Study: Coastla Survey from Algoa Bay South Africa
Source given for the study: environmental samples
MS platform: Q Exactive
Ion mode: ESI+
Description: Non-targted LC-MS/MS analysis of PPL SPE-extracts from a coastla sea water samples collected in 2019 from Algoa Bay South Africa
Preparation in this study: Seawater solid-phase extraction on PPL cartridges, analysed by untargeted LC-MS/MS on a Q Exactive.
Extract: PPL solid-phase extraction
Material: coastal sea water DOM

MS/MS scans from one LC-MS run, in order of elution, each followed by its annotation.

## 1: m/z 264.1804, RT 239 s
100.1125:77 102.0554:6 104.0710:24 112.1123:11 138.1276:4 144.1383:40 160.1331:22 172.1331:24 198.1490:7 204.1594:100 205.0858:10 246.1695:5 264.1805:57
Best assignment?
Composition C12H26NO5+; not identified further. Likely class: Carboxylic acids and derivatives.
Fragment ions: m/z 100.1125 C6H14N+ (C6H12O5 lost); m/z 102.0554 C4H8NO2+ (C8H18O3 lost); m/z 104.0710 C4H10NO2+ (C8H16O3 lost); m/z 112.1123 C7H14N+ (C5H12O5 lost); m/z 138.1276 C9H16N+ (C3H10O5 lost); m/z 144.1383 C8H18NO+ (C4H8O4 lost); m/z 160.1331 C8H18NO2+ (C4H8O3 lost); m/z 172.1331 C9H18NO2+ (C3H8O3 lost); m/z 198.1490 C11H20NO2+ (CH6O3 lost); m/z 204.1594 C10H22NO3+ (C2H4O2 lost); m/z 246.1695 C12H24NO4+ (H2O lost); m/z 264.1805 C12H26NO5+ (precursor)

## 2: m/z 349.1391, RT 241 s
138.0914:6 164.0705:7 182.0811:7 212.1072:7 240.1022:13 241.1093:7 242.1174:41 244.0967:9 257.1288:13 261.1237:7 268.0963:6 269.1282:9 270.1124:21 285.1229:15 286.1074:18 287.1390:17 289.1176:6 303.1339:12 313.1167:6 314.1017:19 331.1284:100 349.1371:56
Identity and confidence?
Unassigned.

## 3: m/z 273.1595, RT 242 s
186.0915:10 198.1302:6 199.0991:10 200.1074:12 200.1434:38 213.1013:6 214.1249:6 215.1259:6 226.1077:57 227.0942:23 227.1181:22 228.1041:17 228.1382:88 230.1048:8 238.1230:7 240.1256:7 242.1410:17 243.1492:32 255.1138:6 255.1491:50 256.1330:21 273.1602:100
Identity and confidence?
Composition C16H21N2O2+; not identified further.
Fragment ions: m/z 186.0915 C12H12NO+ (C4H9NO lost); m/z 199.0991 C13H13NO+•; m/z 200.1074 C13H14NO+ (C3H7NO lost); m/z 200.1434 C14H18N+ (C2H3NO2 lost); m/z 227.0942 C14H13NO2+•; m/z 227.1181 C14H15N2O+ (C2H6O lost); m/z 228.1382 C15H18NO+ (CH3NO lost); m/z 238.1230 C16H16NO+ (H2O + NH3 lost); m/z 242.1410 C15H18N2O+•; m/z 243.1492 C15H19N2O+ (CH2O lost); m/z 255.1491 C16H19N2O+ (H2O lost); m/z 256.1330 C16H18NO2+ (NH3 lost); m/z 273.1602 C16H21N2O2+ (precursor)

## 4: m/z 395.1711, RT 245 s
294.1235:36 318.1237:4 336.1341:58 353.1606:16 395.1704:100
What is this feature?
C21H23N4O4+; most likely C21H22N4O4 as [M+H]+. No structure assigned.
Fragment ions: m/z 294.1235 C17H16N3O2+ (C4H7NO2 lost); m/z 318.1237 C19H16N3O2+ (C2H7NO2 lost); m/z 336.1341 C19H18N3O3+ (C2H5NO lost); m/z 353.1606 C19H21N4O3+ (C2H2O lost); m/z 395.1704 C21H23N4O4+ (precursor)

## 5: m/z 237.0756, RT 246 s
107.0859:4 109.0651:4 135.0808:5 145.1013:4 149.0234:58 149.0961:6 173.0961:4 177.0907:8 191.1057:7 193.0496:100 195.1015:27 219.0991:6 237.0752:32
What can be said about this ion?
Composition C12H13O5+; not identified further.
Ranked candidates: 0.25 Bis(2-Hydroxyethyl) terephthalate, O=C(OCCO)c1ccc(C(=O)OCCO)cc1 as [M+H-H2O]+; 0.08 O=C1OCCOCCOC(=O)c2ccccc21 as [M+H]+; 0.07 O=C1OCCOCCOC(=O)c2cccc1c2 as [M+H]+; 0.07 O=C1OCCOCCOC(=O)c2ccc1cc2 as [M+H]+; 0.53 something else
Fragment ions: m/z 107.0859 C8H11+ (C4H2O5 lost); m/z 109.0651 C7H9O+ (C5H4O4 lost); m/z 135.0808 C9H11O+ (C3H2O4 lost); m/z 149.0234 C8H5O3+ (C4H8O2 lost); m/z 149.0961 C10H13O+ (C2O4 lost); m/z 193.0496 C10H9O4+ (C2H4O lost); m/z 237.0752 C12H13O5+ (precursor)
